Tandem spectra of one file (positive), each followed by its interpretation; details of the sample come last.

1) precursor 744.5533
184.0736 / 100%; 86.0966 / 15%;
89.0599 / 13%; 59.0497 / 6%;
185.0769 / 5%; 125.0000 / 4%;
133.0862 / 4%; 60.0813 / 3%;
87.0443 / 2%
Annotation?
Composition C41H79NO8P+; not identified further. Class: Glycerophospholipids. Eluted at 6.7 min.
Peaks: 184.0736 = C5H15NO4P+; 125.0000 = C2H6O4P+; 86.0966 = C5H12N+; 59.0497 = C3H7O+

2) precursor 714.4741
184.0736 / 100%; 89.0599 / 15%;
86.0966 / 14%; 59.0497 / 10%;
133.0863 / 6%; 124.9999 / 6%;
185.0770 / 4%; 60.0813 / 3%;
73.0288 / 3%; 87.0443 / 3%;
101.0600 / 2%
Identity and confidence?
Composition C38H69NO9P+; not identified further. Class: Glycerophospholipids. Eluted at 6.4 min.
Peaks: 184.0736 = C5H15NO4P+; 124.9999 = C2H6O4P+; 86.0966 = C5H12N+; 59.0497 = C3H7O+

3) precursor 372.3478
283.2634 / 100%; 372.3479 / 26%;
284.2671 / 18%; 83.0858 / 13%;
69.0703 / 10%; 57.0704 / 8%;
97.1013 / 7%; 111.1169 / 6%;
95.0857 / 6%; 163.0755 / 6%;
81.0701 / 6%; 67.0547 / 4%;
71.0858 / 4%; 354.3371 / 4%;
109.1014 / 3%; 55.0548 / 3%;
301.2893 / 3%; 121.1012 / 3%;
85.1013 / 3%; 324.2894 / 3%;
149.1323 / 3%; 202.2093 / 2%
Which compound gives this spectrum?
Composition C22H46NO3+; not identified further. Eluted at 5.3 min.
Peaks: 372.3479 = C22H46NO3+ precursor; 283.2634 = C18H35O2+ (C4H11NO lost); 111.1169 = C8H15+; 97.1013 = C7H13+; 95.0857 = C7H11+; 83.0858 = C6H11+; 81.0701 = C6H9+; 71.0858 = C5H11+; 69.0703 = C5H9+; 67.0547 = C5H7+; 57.0704 = C4H9+

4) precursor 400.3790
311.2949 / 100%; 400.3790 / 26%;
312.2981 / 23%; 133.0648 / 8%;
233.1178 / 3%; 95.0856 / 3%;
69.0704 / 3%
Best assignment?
Composition C24H50NO3+; not identified further. Eluted at 5.8 min.
Possible structures for C24H50NO3 [M]+ (probability): 2-hydroxyethyl-dimethyl-(2-octadecanoyloxyethyl)azanium, CCCCCCCCCCCCCCCCCC(=O)OCC[N+](C)(C)CCO 42%; other 58%
Peaks: 400.3790 = C24H50NO3+ precursor; 311.2949 = C20H39O2+ (C4H11NO lost)

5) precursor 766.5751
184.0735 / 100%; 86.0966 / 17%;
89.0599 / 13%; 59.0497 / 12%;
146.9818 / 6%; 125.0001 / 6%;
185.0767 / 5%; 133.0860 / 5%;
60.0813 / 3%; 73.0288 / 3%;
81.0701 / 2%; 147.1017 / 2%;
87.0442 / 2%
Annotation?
Composition C44H81NO7P+; not identified further. Class: Glycerophospholipids. Eluted at 6.8 min.
Peaks: 184.0735 = C5H15NO4P+; 125.0001 = C2H6O4P+; 86.0966 = C5H12N+; 59.0497 = C3H7O+

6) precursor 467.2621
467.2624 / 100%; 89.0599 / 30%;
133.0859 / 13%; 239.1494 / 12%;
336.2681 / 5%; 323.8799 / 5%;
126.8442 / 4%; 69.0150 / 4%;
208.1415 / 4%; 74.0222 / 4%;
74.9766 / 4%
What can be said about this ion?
Likely formula C23H40O8 ([M+Na]+, ion C23H40NaO8+). Another ion of the same compound would help confirm this. Eluted at 4.8 min.
Peaks: 467.2624 = C23H40NaO8+ precursor; 239.1494 = C10H23O6+; 133.0859 = C6H13O3+; 89.0599 = C4H9O2+

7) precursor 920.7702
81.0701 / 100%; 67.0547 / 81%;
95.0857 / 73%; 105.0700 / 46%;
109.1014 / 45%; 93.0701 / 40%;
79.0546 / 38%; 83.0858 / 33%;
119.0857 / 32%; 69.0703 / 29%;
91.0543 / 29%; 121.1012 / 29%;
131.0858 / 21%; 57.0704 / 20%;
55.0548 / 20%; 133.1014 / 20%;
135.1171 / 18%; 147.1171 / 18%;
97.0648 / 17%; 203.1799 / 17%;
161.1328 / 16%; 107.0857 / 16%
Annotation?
Likely formula C59H98O6 ([M+NH4]+, ion C59H102NO6+). Class: Glycerolipids. Eluted at 7.7 min.
Peaks: 203.1799 = C15H23+; 161.1328 = C12H17+; 147.1171 = C11H15+; 135.1171 = C10H15+; 133.1014 = C10H13+; 131.0858 = C10H11+; 121.1012 = C9H13+; 119.0857 = C9H11+; 109.1014 = C8H13+; 107.0857 = C8H11+; 105.0700 = C8H9+; 97.0648 = C6H9O+; 95.0857 = C7H11+; 93.0701 = C7H9+; 91.0543 = C7H7+; 83.0858 = C6H11+; 81.0701 = C6H9+; 79.0546 = C6H7+; 69.0703 = C5H9+; 67.0547 = C5H7+; 57.0704 = C4H9+; 55.0548 = C4H7+

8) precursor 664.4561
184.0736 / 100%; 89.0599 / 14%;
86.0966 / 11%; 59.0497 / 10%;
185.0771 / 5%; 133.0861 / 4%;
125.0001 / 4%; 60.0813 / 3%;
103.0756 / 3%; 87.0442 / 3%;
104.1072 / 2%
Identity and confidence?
Composition C34H67NO9P+; not identified further. Class: Glycerophospholipids. Eluted at 6.3 min.
Peaks: 184.0736 = C5H15NO4P+; 125.0001 = C2H6O4P+; 86.0966 = C5H12N+; 59.0497 = C3H7O+

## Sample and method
Sample origin: Mus musculus
Acquired on: Q Exactive
Study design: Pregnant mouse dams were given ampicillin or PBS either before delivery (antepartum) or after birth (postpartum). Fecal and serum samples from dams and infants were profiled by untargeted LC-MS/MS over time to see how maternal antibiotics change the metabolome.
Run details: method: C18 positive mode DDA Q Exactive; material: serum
Dataset: Maternal Infant Mouse Antibiotics
Accession: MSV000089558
